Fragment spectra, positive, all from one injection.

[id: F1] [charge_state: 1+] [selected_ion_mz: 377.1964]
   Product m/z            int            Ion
      145.1011            252      C11H13+
      271.1693            313    C18H23O2+
      281.1534            345 C19H21O2+ (C2H8O4 lost)
      299.1643            540 C19H23O3+ (C2H6O3 lost)
      313.1795            427 C20H25O3+ (CH2O2 + H2O lost)
      317.1750            289 C19H25O4+ (C2H4O2 lost)
      331.1901            365 C20H27O4+ (CH2O2 lost)
      341.1747            386 C21H25O4+ (2 H2O lost)
      359.1849            779 C21H27O5+ (H2O lost)
      377.1954           1000 C21H29O6+ precursor
Interpretation: Ion C21H29O6+, likely [M+H]+ of C21H28O6; structure open. Confidence 0.93. Retention 5.3 min.

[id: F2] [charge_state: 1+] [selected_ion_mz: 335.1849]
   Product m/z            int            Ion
      171.1169            290      C13H15+
      229.1586            362     C16H21O+
      257.1535            554 C17H21O2+ (C2H6O3 lost)
      271.1691            469 C18H23O2+ (CH2O2 + H2O lost)
      275.1640            338 C17H23O3+ (C2H4O2 lost)
      289.1798            391 C18H25O3+ (CH2O2 lost)
      299.1639            322 C19H23O3+ (2 H2O lost)
      303.1591            298 C18H23O4+ (CH4O lost)
      317.1747            620 C19H25O4+ (H2O lost)
      335.1841           1000 C19H27O5+ precursor
Interpretation: Ion formula C19H27O5+; adduct and structure open. Confidence 1.00. Retention 5.4 min.

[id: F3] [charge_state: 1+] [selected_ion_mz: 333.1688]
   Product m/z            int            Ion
      171.1169            344      C13H15+
      213.1275            304     C15H17O+
      227.1431            306     C16H19O+
      255.1382            285 C17H19O2+ (C2H6O3 lost)
      269.1539            396 C18H21O2+ (CH2O2 + H2O lost)
      273.1485            398 C17H21O3+ (C2H4O2 lost)
      287.1643            411 C18H23O3+ (CH2O2 lost)
      315.1586            523 C19H23O4+ (H2O lost)
      315.1959            318
      333.1686           1000 C19H25O5+ precursor
Interpretation: Ion formula C19H25O5+; adduct and structure open. Confidence 1.00. Retention 5.3 min.

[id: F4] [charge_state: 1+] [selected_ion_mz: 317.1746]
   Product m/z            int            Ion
      157.1012            195      C12H13+
      171.1167            180      C13H15+
      197.1328            184      C15H17+
      211.1482            228      C16H19+
      229.1223            211 C15H17O2+ (C4H8O2 lost)
      253.1584            198 C18H21O+ (CH2O2 + H2O lost)
      257.1539            251 C17H21O2+ (C2H4O2 lost)
      271.1693            441 C18H23O2+ (CH2O2 lost)
      299.1643            429 C19H23O3+ (H2O lost)
      317.1747           1000 C19H25O4+ precursor
Interpretation: Ion formula C19H25O4+; adduct and structure open. Confidence 1.00. Retention 5.2 min.

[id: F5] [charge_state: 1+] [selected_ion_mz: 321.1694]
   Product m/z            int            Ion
      173.1328            305      C13H17+
      201.1271            262     C14H17O+
      215.1430            351     C15H19O+
      243.1377            338 C16H19O2+ (C2H6O3 lost)
      257.1539            464 C17H21O2+ (CH2O2 + H2O lost)
      261.1483            292 C16H21O3+ (C2H4O2 lost)
      275.1640            484 C17H23O3+ (CH2O2 lost)
      285.1487            298 C18H21O3+ (2 H2O lost)
      303.1590            643 C18H23O4+ (H2O lost)
      321.1690           1000 C18H25O5+ precursor
Interpretation: Ion C18H25O5+, likely [M+H]+ of C18H24O5; structure open. Confidence 0.87. Retention 5.1 min.

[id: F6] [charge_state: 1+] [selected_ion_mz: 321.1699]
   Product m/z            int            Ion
      119.0856            225       C9H11+
      159.1170            259      C12H15+
      173.1324            250      C13H17+
      187.1113            222     C13H15O+
      215.1430            217     C15H19O+
      243.1383            335 C16H19O2+ (C2H6O3 lost)
      257.1536            286 C17H21O2+ (CH2O2 + H2O lost)
      275.1642            372 C17H23O3+ (CH2O2 lost)
      303.1585            435 C18H23O4+ (H2O lost)
      321.1688           1000 C18H25O5+ precursor
Interpretation: Ion C18H25O5+, likely [M+H]+ of C18H24O5; structure open. Confidence 0.88. Retention 5.3 min.

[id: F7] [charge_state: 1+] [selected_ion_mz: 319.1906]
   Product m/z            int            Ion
      109.1013            424       C8H13+
      145.1012            361      C11H13+
      157.1014            445      C12H13+
      159.1169            388      C12H15+
      171.1170            356      C13H15+
      173.1325            313      C13H17+
      185.1327            571      C14H17+
      273.1853            688 C18H25O2+ (CH2O2 lost)
      301.1801            682 C19H25O3+ (H2O lost)
      319.1901           1000 C19H27O4+ precursor
Interpretation: Ion formula C19H27O4+; adduct and structure open. Confidence 1.00. Retention 5.6 min.

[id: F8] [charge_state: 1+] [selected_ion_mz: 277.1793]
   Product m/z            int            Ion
      171.1378            141    C10H19O2+
      179.1064            137 C11H15O2+ (C6H10O lost)
      217.1234             49 C14H17O2+ (C3H8O lost)
      217.1582             45 C15H21O+ (C2H4O2 lost)
      231.1378             73 C15H19O2+ (C2H6O lost)
      235.1693           1000 C15H23O2+ (C2H2O lost)
      236.1338             53
      259.1331             58
      259.1683             58 C17H23O2+ (H2O lost)
      277.1797            868 C17H25O3+ precursor
Interpretation: Ion formula C17H25O3+; adduct and structure open. Confidence 0.99. Retention 5.4 min.

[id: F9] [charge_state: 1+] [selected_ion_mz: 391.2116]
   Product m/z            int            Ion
      107.0854             79       C8H11+
      119.0857             67       C9H11+
      145.1017             65      C11H13+
      149.0234           1000      C8H5O3+
      157.1012             64      C12H13+
      167.0339             79      C8H7O4+
      313.1801             66 C20H25O3+ (C2H6O3 lost)
      341.1752             68 C21H25O4+ (CH6O2 lost)
      373.2006            119 C22H29O5+ (H2O lost)
      391.2109            220 C22H31O6+ precursor
Interpretation: Ion formula C22H31O6+; adduct and structure open. Confidence 1.00. Retention 5.5 min.

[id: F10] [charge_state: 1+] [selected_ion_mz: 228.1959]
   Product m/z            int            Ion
       81.0700            386        C6H9+
       83.0857            353       C6H11+
       95.0855           1000       C7H11+
       97.1012            261       C7H13+
      109.1012            647       C8H13+
      119.0856            179       C9H11+
      133.1012            222 C10H13+ (C3H13NO2 lost)
      175.1482            660 C13H19+ (2 H2O + NH3 lost)
      193.1587            274 C13H21O+ (H2O + NH3 lost)
      228.1960            125 C13H26NO2+ precursor
Interpretation: Ion formula C13H26NO2+; adduct and structure open. Class: Fatty Acyls. Confidence 1.00. Retention 5.6 min.

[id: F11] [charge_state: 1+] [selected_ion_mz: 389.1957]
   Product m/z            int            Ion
       95.0856            129       C7H11+
      157.1008            118      C12H13+
      269.1548            116    C18H21O2+
      283.1690            125    C19H23O2+
      293.1541            117 C20H21O2+ (C2H8O4 lost)
      311.1642            174 C20H23O3+ (C2H6O3 lost)
      325.1798            218 C21H25O3+ (CH2O2 + H2O lost)
      343.1902            164 C21H27O4+ (CH2O2 lost)
      371.1851            281 C22H27O5+ (H2O lost)
      389.1946           1000 C22H29O6+ precursor
Interpretation: Ion formula C22H29O6+; adduct and structure open. Confidence 1.00. Retention 5.4 min.

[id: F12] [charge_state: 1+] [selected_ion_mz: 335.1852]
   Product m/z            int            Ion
      159.1168            327      C12H15+
      171.1167            337      C13H15+
      229.1225            310    C15H17O2+
      229.1591            311     C16H21O+
      257.1530            351 C17H21O2+ (C2H6O3 lost)
      271.1689            584 C18H23O2+ (CH2O2 + H2O lost)
      289.1796            471 C18H25O3+ (CH2O2 lost)
      299.1639            328 C19H23O3+ (2 H2O lost)
      317.1747            849 C19H25O4+ (H2O lost)
      335.1853           1000 C19H27O5+ precursor
Interpretation: Ion formula C19H27O5+; adduct and structure open. Confidence 1.00. Retention 5.2 min.

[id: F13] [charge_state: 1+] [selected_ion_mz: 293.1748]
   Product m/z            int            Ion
      149.0233            334
      179.1066            172
      191.1065            244    C12H15O2+
      193.1223            326
      219.1015            138 C13H15O3+ (C4H10O lost)
      219.1742            162 C15H23O+ (C2H2O3 lost)
      247.1693           1000 C16H23O2+ (CH2O2 lost)
      257.1537            119 C17H21O2+ (2 H2O lost)
      275.1642            846 C17H23O3+ (H2O lost)
      293.1752            601 C17H25O4+ precursor
Interpretation: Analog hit: Terrecyclic Acid | C=C1C(=O)CC2C3CCC(C(=O)O)C12CC3(C)C | [M+H]+ | delta +44.0262 | +C2H4O. Likely C17H24O4, observed as [M+H]+. The formula is firmer than the structure. Retention 5.7 min.

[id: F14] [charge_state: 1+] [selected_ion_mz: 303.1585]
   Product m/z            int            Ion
      157.1011            197      C12H13+
      171.1170            239      C13H15+
      197.1326            244      C15H17+
      225.1270            198 C16H17O+ (C2H6O3 lost)
      239.1434            190 C17H19O+ (CH2O2 + H2O lost)
      243.1381            269 C16H19O2+ (C2H4O2 lost)
      257.1536            421 C17H21O2+ (CH2O2 lost)
      285.1486            375 C18H21O3+ (H2O lost)
      285.1848            206
      303.1586           1000 C18H23O4+ precursor
Interpretation: Ion formula C18H23O4+; adduct and structure open. Confidence 1.00. Retention 5.3 min.

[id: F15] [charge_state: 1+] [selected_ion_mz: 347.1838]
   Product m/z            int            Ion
       95.0855            222       C7H11+
      107.0854            191       C8H11+
      129.0182            394      C5H5O4+
      227.1430            200     C16H19O+
      269.1536            267 C18H21O2+ (C2H6O3 lost)
      283.1692            253 C19H23O2+ (CH2O2 + H2O lost)
      287.1637            242 C18H23O3+ (C2H4O2 lost)
      301.1799            233 C19H25O3+ (CH2O2 lost)
      329.1750            456 C20H25O4+ (H2O lost)
      347.1836           1000 C20H27O5+ precursor
Interpretation: Ion formula C20H27O5+; adduct and structure open. Confidence 1.00. Retention 5.6 min.

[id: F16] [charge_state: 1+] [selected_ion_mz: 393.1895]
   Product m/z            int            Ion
      119.0851            228       C9H11+
      227.1065            258    C15H15O2+
      255.1384            285    C17H19O2+
      269.1536            312    C18H21O2+
      297.1485            291 C19H21O3+ (C2H8O4 lost)
      315.1588            359 C19H23O4+ (C2H6O3 lost)
      333.1689            251 C19H25O5+ (C2H4O2 lost)
      357.1702            285 C21H25O5+ (2 H2O lost)
      375.1800            474 C21H27O6+ (H2O lost)
      393.1891           1000 C21H29O7+ precursor
Interpretation: Ion formula C21H29O7+; adduct and structure open. Confidence 1.00. Retention 5.1 min.

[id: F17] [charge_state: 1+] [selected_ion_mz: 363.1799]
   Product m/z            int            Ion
      243.1378            282    C16H19O2+
      257.1535            359    C17H21O2+
      271.1688            289 C18H23O2+ (C2H4O4 lost)
      285.1484            410 C18H21O3+ (C2H6O3 lost)
      299.1642            382 C19H23O3+ (CH2O2 + H2O lost)
      317.1744            372 C19H25O4+ (CH2O2 lost)
      327.1588            296 C20H23O4+ (2 H2O lost)
      331.1541            323 C19H23O5+ (CH4O lost)
      345.1692            582 C20H25O5+ (H2O lost)
      363.1791           1000 C20H27O6+ precursor
Interpretation: Ion C20H27O6+, likely [M+H]+ of C20H26O6; structure open. Confidence 0.91. Retention 5.3 min.

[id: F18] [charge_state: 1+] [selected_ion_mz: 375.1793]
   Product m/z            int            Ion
      133.1010            121      C10H13+
      255.1370            125    C17H19O2+
      269.1537            138    C18H21O2+
      297.1488            194 C19H21O3+ (C2H6O3 lost)
      311.2009            118
      315.1594            123 C19H23O4+ (C2H4O2 lost)
      329.1743            128 C20H25O4+ (CH2O2 lost)
      357.1677            217 C21H25O5+ (H2O lost)
      357.2053            150
      375.1788           1000 C21H27O6+ precursor
Interpretation: Ion formula C21H27O6+; adduct and structure open. Confidence 1.00. Retention 5.3 min.

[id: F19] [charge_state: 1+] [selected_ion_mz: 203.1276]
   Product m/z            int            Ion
       79.0544             82        C6H7+
       83.0856            207       C6H11+
       93.0699             73        C7H9+
       97.1012            803       C7H13+
      107.0855            312 C8H11+ (C2H8O4 lost)
      125.0961           1000 C8H13O+ (C2H6O3 lost)
      135.0804            197 C9H11O+ (CH8O3 lost)
      153.0910            139 C9H13O2+ (CH6O2 lost)
      157.1221             63 C9H17O2+ (CH2O2 lost)
      203.1278            284 C10H19O4+ precursor
Interpretation: Ion formula C10H19O4+; adduct and structure open. May be an in-source fragment. Confidence 1.00. Retention 5.6 min.

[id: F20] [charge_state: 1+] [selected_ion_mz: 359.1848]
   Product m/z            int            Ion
      197.1327            128      C15H17+
      239.1432            150     C17H19O+
      253.1592            129     C18H21O+
      281.1541            232 C19H21O2+ (C2H6O3 lost)
      295.1693            147 C20H23O2+ (CH2O2 + H2O lost)
      299.1643            194 C19H23O3+ (C2H4O2 lost)
      313.1808            156 C20H25O3+ (CH2O2 lost)
      327.1596            154 C20H23O4+ (CH4O lost)
      341.1748            226 C21H25O4+ (H2O lost)
      359.1842           1000 C21H27O5+ precursor
Interpretation: Ion formula C21H27O5+; adduct and structure open. Confidence 1.00. Retention 5.5 min.

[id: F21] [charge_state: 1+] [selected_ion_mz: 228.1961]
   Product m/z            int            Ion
       81.0700            405        C6H9+
       83.0856            349       C6H11+
       95.0855           1000       C7H11+
       97.1011            270       C7H13+
      109.1011            639       C8H13+
      119.0855            161       C9H11+
      133.1012            224 C10H13+ (C3H13NO2 lost)
      147.1168            127 C11H15+ (C2H11NO2 lost)
      175.1481            655 C13H19+ (2 H2O + NH3 lost)
      193.1585            286 C13H21O+ (H2O + NH3 lost)
Interpretation: Ion formula C13H26NO2+; adduct and structure open. Class: Fatty Acyls. Confidence 1.00. Retention 5.1 min.

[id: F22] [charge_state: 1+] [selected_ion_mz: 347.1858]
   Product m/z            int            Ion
      157.1008            194      C12H13+
      199.1117            216     C14H15O+
      227.1074            188    C15H15O2+
      269.1534            272 C18H21O2+ (C2H6O3 lost)
      283.1695            328 C19H23O2+ (CH2O2 + H2O lost)
      287.1638            237 C18H23O3+ (C2H4O2 lost)
      301.1796            355 C19H25O3+ (CH2O2 lost)
      311.1640            196 C20H23O3+ (2 H2O lost)
      329.1744            482 C20H25O4+ (H2O lost)
      347.1848           1000 C20H27O5+ precursor
Interpretation: Ion formula C20H27O5+; adduct and structure open. Confidence 1.00. Retention 5.3 min.

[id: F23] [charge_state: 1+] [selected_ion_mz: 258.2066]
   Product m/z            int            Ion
       81.0701            139        C6H9+
       83.0857            121       C6H11+
       95.0856            104       C7H11+
      107.0856             93       C8H11+
      163.1482            239 C12H19+ (C2H9NO3 lost)
      173.1324            101 C13H17+ (CH11NO3 lost)
      180.1747            266 C12H22N+ (C2H6O3 lost)
      181.1585            106 C12H21O+ (C2H7NO2 lost)
      226.1803           1000 C13H24NO2+ (CH4O lost)
      240.2685            167
Interpretation: Ion formula C14H28NO3+; adduct and structure open. Class: Fatty Acyls. Confidence 1.00. Retention 5.6 min.

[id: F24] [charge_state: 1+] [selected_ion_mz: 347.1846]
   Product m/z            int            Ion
      171.1167            222      C13H15+
      241.1592            288     C17H21O+
      255.1746            201 C18H23O+ (C2H4O4 lost)
      269.1534            257 C18H21O2+ (C2H6O3 lost)
      283.1691            309 C19H23O2+ (CH2O2 + H2O lost)
      287.1637            332 C18H23O3+ (C2H4O2 lost)
      301.1798            396 C19H25O3+ (CH2O2 lost)
      315.1584            239 C19H23O4+ (CH4O lost)
      329.1741            471 C20H25O4+ (H2O lost)
      347.1847           1000 C20H27O5+ precursor
Interpretation: Ion formula C20H27O5+; adduct and structure open. Confidence 1.00. Retention 5.4 min.

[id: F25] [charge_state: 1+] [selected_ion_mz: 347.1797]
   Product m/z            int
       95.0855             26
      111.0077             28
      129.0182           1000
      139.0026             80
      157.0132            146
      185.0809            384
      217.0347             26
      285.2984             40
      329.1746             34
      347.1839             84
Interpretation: No annotation. Retention 5.6 min.

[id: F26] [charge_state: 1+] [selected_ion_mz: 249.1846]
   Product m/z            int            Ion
      107.0854            118       C8H11+
      133.1011            148      C10H13+
      147.1167            145      C11H15+
      163.1480            179 C12H19+ (C4H6O2 lost)
      173.1324            135 C13H17+ (C3H8O2 lost)
      189.1636            124 C14H21+ (C2H4O2 lost)
      203.1794            167 C15H23+ (CH2O2 lost)
      213.1637            412 C16H21+ (2 H2O lost)
      231.1743            234 C16H23O+ (H2O lost)
      249.1848           1000 C16H25O2+ precursor
Interpretation: Ion formula C16H25O2+; adduct and structure open. Confidence 1.00. Retention 5.8 min.

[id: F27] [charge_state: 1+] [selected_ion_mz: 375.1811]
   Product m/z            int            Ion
      157.1012            136      C12H13+
      209.1326            140      C16H17+
      269.1536            147    C18H21O2+
      283.1695            156 C19H23O2+ (C2H4O4 lost)
      297.1487            144 C19H21O3+ (C2H6O3 lost)
      311.1635            173 C20H23O3+ (CH2O2 + H2O lost)
      315.1584            207 C19H23O4+ (C2H4O2 lost)
      329.1749            240 C20H25O4+ (CH2O2 lost)
      357.1691            289 C21H25O5+ (H2O lost)
      375.1790           1000 C21H27O6+ precursor
Interpretation: Ion formula C21H27O6+; adduct and structure open. Confidence 1.00. Retention 5.1 min.

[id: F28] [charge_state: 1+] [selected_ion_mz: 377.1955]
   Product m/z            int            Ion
      253.1594            353     C18H21O+
      257.1534            284    C17H21O2+
      271.1693            374    C18H23O2+
      299.1639            486 C19H23O3+ (C2H6O3 lost)
      313.1800            279 C20H25O3+ (CH2O2 + H2O lost)
      317.1747            265 C19H25O4+ (C2H4O2 lost)
      327.1588            322 C20H23O4+ (CH6O2 lost)
      345.1710            281 C20H25O5+ (CH4O lost)
      359.1841            498 C21H27O5+ (H2O lost)
      377.1949           1000 C21H29O6+ precursor
Interpretation: Ion C21H29O6+, likely [M+H]+ of C21H28O6; structure open. Confidence 0.89. Retention 5.4 min.

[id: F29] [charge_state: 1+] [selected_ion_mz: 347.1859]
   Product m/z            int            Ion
      227.1067            228    C15H15O2+
      241.1222            245    C16H17O2+
      241.1582            254     C17H21O+
      269.1533            274 C18H21O2+ (C2H6O3 lost)
      283.1691            469 C19H23O2+ (CH2O2 + H2O lost)
      301.1433            238 C18H21O4+ (C2H6O lost)
      301.1797            518 C19H25O3+ (CH2O2 lost)
      311.1640            241 C20H23O3+ (2 H2O lost)
      329.1745            647 C20H25O4+ (H2O lost)
      347.1853           1000 C20H27O5+ precursor
Interpretation: Ion formula C20H27O5+; adduct and structure open. Confidence 1.00. Retention 5.1 min.

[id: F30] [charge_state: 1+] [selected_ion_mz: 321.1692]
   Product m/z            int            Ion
       95.0855            232       C7H11+
      107.0854            228       C8H11+
      109.1012            350       C8H13+
      229.1225            622 C15H17O2+ (C3H8O3 lost)
      233.0807            413 C13H13O4+ (C5H12O lost)
      261.1486            369 C16H21O3+ (C2H4O2 lost)
      280.1093            242
      289.1437            258 C17H21O4+ (CH4O lost)
      303.1953            281
      321.1693           1000 C18H25O5+ precursor
Interpretation: Ion C18H25O5+, likely [M+H]+ of C18H24O5; structure open. Confidence 0.92. Retention 5.8 min.
Ranked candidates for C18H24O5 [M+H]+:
- COC12CC3=CCCC(C)C3(C)C(OC(C)=O)C1=C(C)C(=O)O2 (0.19)
- none of these (0.81)

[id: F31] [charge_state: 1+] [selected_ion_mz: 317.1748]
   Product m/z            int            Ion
      157.1013            210      C12H13+
      171.1167            184      C13H15+
      183.1167            208      C14H15+
      197.1322            193      C15H17+
      211.1481            214      C16H19+
      243.1385            194 C16H19O2+ (C3H6O2 lost)
      257.1542            277 C17H21O2+ (C2H4O2 lost)
      271.1693            473 C18H23O2+ (CH2O2 lost)
      299.1643            546 C19H23O3+ (H2O lost)
      317.1746           1000 C19H25O4+ precursor
Interpretation: Ion formula C19H25O4+; adduct and structure open. Confidence 1.00. Retention 5.4 min.

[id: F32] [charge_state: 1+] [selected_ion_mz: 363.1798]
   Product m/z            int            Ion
      239.1428            230     C17H19O+
      257.1538            244    C17H21O2+
      271.1691            301 C18H23O2+ (C2H4O4 lost)
      285.1488            351 C18H21O3+ (C2H6O3 lost)
      299.1644            508 C19H23O3+ (CH2O2 + H2O lost)
      303.1597            263 C18H23O4+ (C2H4O2 lost)
      317.1748            490 C19H25O4+ (CH2O2 lost)
      327.1585            250 C20H23O4+ (2 H2O lost)
      345.1697            493 C20H25O5+ (H2O lost)
      363.1797           1000 C20H27O6+ precursor
Interpretation: Ion C20H27O6+, likely [M+H]+ of C20H26O6; structure open. Confidence 0.92. Retention 5.2 min.

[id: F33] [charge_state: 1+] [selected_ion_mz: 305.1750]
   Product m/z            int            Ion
      113.0596            749      C6H9O2+
      114.0630            414
      157.1012            235      C12H13+
      159.1167            225      C12H15+
      171.1162            228      C13H15+
      241.1588            203 C17H21O+ (CH2O2 + H2O lost)
      245.1535            243 C16H21O2+ (C2H4O2 lost)
      259.1693            514 C17H23O2+ (CH2O2 lost)
      287.1642            589 C18H23O3+ (H2O lost)
      305.1741           1000 C18H25O4+ precursor
Interpretation: Ion formula C18H25O4+; adduct and structure open. Confidence 1.00. Retention 5.4 min.

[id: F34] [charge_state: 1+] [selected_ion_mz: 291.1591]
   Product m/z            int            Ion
      133.1010            211      C10H13+
      145.1009            207      C11H13+
      159.1166            201      C12H15+
      171.1167            281      C13H15+
      185.1322            275      C14H17+
      231.1378            304 C15H19O2+ (C2H4O2 lost)
      245.1540            429 C16H21O2+ (CH2O2 lost)
      273.1485            425 C17H21O3+ (H2O lost)
      273.1844            384
      291.1587           1000 C17H23O4+ precursor
Interpretation: Ion formula C17H23O4+; adduct and structure open. Confidence 0.99. Retention 5.4 min.

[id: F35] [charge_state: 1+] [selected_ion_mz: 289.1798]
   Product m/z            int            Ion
      119.0857            165       C9H11+
      121.1014            168       C9H13+
      171.1171            227      C13H15+
      187.1118            218     C13H15O+
      225.1639            197 C17H21+ (CH2O2 + H2O lost)
      229.1227            192 C15H17O2+ (C3H8O lost)
      229.1590            218 C16H21O+ (C2H4O2 lost)
      243.1746            412 C17H23O+ (CH2O2 lost)
      271.1691            475 C18H23O2+ (H2O lost)
      289.1795           1000 C18H25O3+ precursor
Interpretation: Ion formula C18H25O3+; adduct and structure open. Confidence 1.00. Retention 5.6 min.

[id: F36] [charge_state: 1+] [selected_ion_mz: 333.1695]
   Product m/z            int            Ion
      157.1010            260      C12H13+
      171.1168            275      C13H15+
      227.1428            342     C16H19O+
      241.1586            269 C17H21O+ (C2H4O4 lost)
      255.1376            293 C17H19O2+ (C2H6O3 lost)
      269.1539            375 C18H21O2+ (CH2O2 + H2O lost)
      273.1483            322 C17H21O3+ (C2H4O2 lost)
      287.1641            728 C18H23O3+ (CH2O2 lost)
      315.1588            637 C19H23O4+ (H2O lost)
      333.1690           1000 C19H25O5+ precursor
Interpretation: Ion formula C19H25O5+; adduct and structure open. Confidence 1.00. Retention 5.1 min.

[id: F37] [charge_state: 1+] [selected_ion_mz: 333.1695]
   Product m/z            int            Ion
      157.1013            217      C12H13+
      171.1168            218      C13H15+
      185.1323            247      C14H17+
      227.1431            234     C16H19O+
      255.1382            247 C17H19O2+ (C2H6O3 lost)
      269.1537            332 C18H21O2+ (CH2O2 + H2O lost)
      273.1487            225 C17H21O3+ (C2H4O2 lost)
      287.1642            395 C18H23O3+ (CH2O2 lost)
      315.1590            444 C19H23O4+ (H2O lost)
      333.1689           1000 C19H25O5+ precursor
Interpretation: Ion formula C19H25O5+; adduct and structure open. Confidence 1.00. Retention 5.2 min.

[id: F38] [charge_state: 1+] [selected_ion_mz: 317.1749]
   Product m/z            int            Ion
      169.1011            195      C13H13+
      171.1169            212      C13H15+
      197.1321            210      C15H17+
      211.1481            249      C16H19+
      253.1592            186 C18H21O+ (CH2O2 + H2O lost)
      257.1165            177 C16H17O3+ (C3H8O lost)
      257.1540            232 C17H21O2+ (C2H4O2 lost)
      271.1691            477 C18H23O2+ (CH2O2 lost)
      299.1641            458 C19H23O3+ (H2O lost)
      317.1744           1000 C19H25O4+ precursor
Interpretation: Ion formula C19H25O4+; adduct and structure open. Confidence 1.00. Retention 5.3 min.

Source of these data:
Source given for the study: environmental samples
MS platform: Q Exactive
Preparation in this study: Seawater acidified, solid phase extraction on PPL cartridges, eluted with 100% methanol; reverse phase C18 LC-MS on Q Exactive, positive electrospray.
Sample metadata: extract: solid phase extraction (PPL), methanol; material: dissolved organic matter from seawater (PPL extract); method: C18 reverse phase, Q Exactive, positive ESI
Data set: Lab ETNP 2017 and 2018
Accession: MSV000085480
